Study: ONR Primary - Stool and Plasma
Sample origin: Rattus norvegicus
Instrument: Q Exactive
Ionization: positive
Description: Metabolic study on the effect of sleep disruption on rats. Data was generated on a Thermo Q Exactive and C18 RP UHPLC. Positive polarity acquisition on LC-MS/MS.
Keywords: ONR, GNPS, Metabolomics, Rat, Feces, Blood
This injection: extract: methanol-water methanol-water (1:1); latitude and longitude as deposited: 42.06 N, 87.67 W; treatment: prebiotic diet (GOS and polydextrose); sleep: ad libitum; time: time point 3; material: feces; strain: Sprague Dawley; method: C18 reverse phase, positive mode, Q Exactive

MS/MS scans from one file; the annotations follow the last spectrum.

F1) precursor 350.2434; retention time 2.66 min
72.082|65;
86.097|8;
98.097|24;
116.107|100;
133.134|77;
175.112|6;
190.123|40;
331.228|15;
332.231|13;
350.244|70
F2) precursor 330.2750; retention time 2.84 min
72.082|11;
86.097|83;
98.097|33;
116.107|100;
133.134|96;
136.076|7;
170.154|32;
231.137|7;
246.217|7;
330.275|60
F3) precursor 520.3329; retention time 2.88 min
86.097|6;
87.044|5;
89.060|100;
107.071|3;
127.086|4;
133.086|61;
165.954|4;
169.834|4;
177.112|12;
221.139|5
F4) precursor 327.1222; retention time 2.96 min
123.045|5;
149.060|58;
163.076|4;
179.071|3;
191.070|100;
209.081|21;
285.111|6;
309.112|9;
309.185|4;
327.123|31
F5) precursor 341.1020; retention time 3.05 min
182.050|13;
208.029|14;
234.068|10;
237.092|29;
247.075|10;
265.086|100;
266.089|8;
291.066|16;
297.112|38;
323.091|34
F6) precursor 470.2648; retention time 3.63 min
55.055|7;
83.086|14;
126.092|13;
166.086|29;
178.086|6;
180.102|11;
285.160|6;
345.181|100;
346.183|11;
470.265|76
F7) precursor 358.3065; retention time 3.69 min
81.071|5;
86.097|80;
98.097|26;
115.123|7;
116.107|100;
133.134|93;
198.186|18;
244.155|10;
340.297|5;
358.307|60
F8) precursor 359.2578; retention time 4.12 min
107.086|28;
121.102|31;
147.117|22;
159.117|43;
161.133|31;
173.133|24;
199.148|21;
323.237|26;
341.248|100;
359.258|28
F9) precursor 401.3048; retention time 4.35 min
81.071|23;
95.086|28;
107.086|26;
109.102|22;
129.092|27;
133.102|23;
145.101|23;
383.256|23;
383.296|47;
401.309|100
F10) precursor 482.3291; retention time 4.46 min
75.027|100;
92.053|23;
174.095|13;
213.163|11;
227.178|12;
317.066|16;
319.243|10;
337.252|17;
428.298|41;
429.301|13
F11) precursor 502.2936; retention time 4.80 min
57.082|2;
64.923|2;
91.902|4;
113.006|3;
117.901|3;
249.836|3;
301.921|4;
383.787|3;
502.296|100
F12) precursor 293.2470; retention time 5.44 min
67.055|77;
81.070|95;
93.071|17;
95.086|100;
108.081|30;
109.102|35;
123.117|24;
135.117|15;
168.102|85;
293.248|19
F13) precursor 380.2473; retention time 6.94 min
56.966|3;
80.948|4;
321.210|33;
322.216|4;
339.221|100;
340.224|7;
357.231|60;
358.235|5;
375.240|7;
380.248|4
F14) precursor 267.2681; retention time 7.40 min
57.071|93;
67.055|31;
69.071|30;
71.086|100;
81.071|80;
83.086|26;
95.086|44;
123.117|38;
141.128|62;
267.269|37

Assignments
F1 (350.2434): Ion C19H32N3O3+, likely [M+H]+ of C19H31N3O3; structure open.
Annotated peaks: m/z 72.082 C4H10N+; m/z 86.097 C5H12N+; m/z 98.097 C6H12N+; m/z 116.107 C6H14NO+; m/z 133.134 C6H17N2O+; m/z 175.112 C12H15O+; m/z 190.123 C12H16NO+; m/z 350.244 C19H32N3O3+ precursor
F2 (330.2750): Ion C17H36N3O3+, likely [M+H]+ of C17H35N3O3; structure open. Likely class: Carboxylic acids and derivatives. Confidence 0.97.
Annotated peaks: m/z 72.082 C4H10N+; m/z 86.097 C5H12N+; m/z 98.097 C6H12N+; m/z 116.107 C6H14NO+; m/z 133.134 C6H17N2O+; m/z 136.076 C8H10NO+; m/z 170.154 C10H20NO+; m/z 330.275 C17H36N3O3+ precursor
F3 (520.3329): Composition C22H50NO12+; not identified further. Likely class: Organooxygen compounds. Confidence 0.98.
Annotated peaks: m/z 87.044 C4H7O2+; m/z 89.060 C4H9O2+; m/z 133.086 C6H13O3+; m/z 177.112 C8H17O4+; m/z 221.139 C10H21O5+
F4 (327.1222): Composition C19H19O5+; not identified further.
Annotated peaks: m/z 123.045 C7H7O2+; m/z 149.060 C9H9O2+; m/z 163.076 C10H11O2+; m/z 191.070 C11H11O3+; m/z 209.081 C11H13O4+; m/z 309.112 C19H17O4+ loss of H2O; m/z 327.123 C19H19O5+ precursor
F5 (341.1020): Ion C19H17O6+, likely [M+H]+ of C19H16O6; structure open.
Annotated peaks: m/z 234.068 C16H10O2+•; m/z 237.092 C16H13O2+; m/z 265.086 C17H13O3+ loss of C2H4O3; m/z 291.066 C18H11O4+ loss of CH6O2; m/z 297.112 C18H17O4+ loss of CO2; m/z 323.091 C19H15O5+ loss of H2O
F6 (470.2648): Composition C26H36N3O5+; not identified further. Possibly formed in the source. Confidence 0.91.
Annotated peaks: m/z 55.055 C4H7+; m/z 83.086 C6H11+; m/z 126.092 C7H12NO+; m/z 166.086 C9H12NO2+; m/z 180.102 C10H14NO2+; m/z 285.160 C17H21N2O2+; m/z 345.181 C19H25N2O4+; m/z 470.265 C26H36N3O5+ precursor
F7 (358.3065): Ion C19H40N3O3+, likely [M+H]+ of C19H39N3O3; structure open.
Annotated peaks: m/z 81.071 C6H9+; m/z 86.097 C5H12N+; m/z 98.097 C6H12N+; m/z 115.123 C6H15N2+; m/z 116.107 C6H14NO+; m/z 133.134 C6H17N2O+; m/z 198.186 C12H24NO+; m/z 340.297 C19H38N3O2+ loss of H2O; m/z 358.307 C19H40N3O3+ precursor
F8 (359.2578): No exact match. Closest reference: a known compound, CC(CCC(=O)O)C1CCC2C3C(O)C(C)C4CC(O)CCC4(C)C3CC(O)C12C ([M+H-2H2O]+ 387.2894), shifted by -28.0313 (-C2H4). 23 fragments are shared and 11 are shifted. That gives C23H35O3+. The formula is firmer than the structure.
Annotated peaks: m/z 107.086 C8H11+; m/z 121.102 C9H13+; m/z 147.117 C11H15+; m/z 159.117 C12H15+; m/z 161.133 C12H17+; m/z 173.133 C13H17+; m/z 199.148 C15H19+; m/z 323.237 C23H31O+ loss of 2 H2O; m/z 341.248 C23H33O2+ loss of H2O; m/z 359.258 C23H35O3+ precursor
F9 (401.3048): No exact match. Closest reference: cholic acid, CC(CCC(=O)O)C1CCC2C3C(O)CC4CC(O)CCC4(C)C3CC(O)C12C ([M+H-2H2O]+ 373.2737), shifted by +28.0313 (+C2H4). (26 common, 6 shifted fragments) Ion formula C26H41O3+. The link is tentative.
Annotated peaks: m/z 81.071 C6H9+; m/z 95.086 C7H11+; m/z 107.086 C8H11+; m/z 109.102 C8H13+; m/z 129.092 C7H13O2+; m/z 133.102 C10H13+; m/z 145.101 C11H13+; m/z 383.296 C26H39O2+ loss of H2O; m/z 401.309 C26H41O3+ precursor
F10 (482.3291): Ion C27H48NO4S+, likely [M+H]+ of C27H47NO4S; structure open.
Structure candidates for C27H47NO4S [M+H]+, most likely first: CSCCNC(=O)CCC(C)C1CCC2C3C(O)CC4CC(O)CCC4(C)C3CC(O)C12C (0.52); CSCCNC(=O)CCC(C)C1CCC2C3C(O)C(O)C4CC(O)CCC4(C)C3CCC12C (0.23); not listed (0.25)
Annotated peaks: m/z 75.027 C3H7S+; m/z 92.053 C3H10NS+; m/z 174.095 C8H16NOS+; m/z 213.163 C16H21+; m/z 319.243 C24H31+; m/z 428.298 C27H42NOS+ loss of 3 H2O
F11 (502.2936): Unknown.
F12 (293.2470): Composition C19H33O2+; not identified further. Confidence 0.93.
Annotated peaks: m/z 67.055 C5H7+; m/z 81.070 C6H9+; m/z 93.071 C7H9+; m/z 95.086 C7H11+; m/z 109.102 C8H13+; m/z 123.117 C9H15+; m/z 135.117 C10H15+; m/z 293.248 C19H33O2+ precursor
F13 (380.2473): No annotation.
F14 (267.2681): Composition C18H35O+; not identified further.
Annotated peaks: m/z 57.071 C4H9+; m/z 67.055 C5H7+; m/z 69.071 C5H9+; m/z 71.086 C5H11+; m/z 81.071 C6H9+; m/z 83.086 C6H11+; m/z 95.086 C7H11+; m/z 123.117 C9H15+; m/z 141.128 C9H17O+; m/z 267.269 C18H35O+ precursor
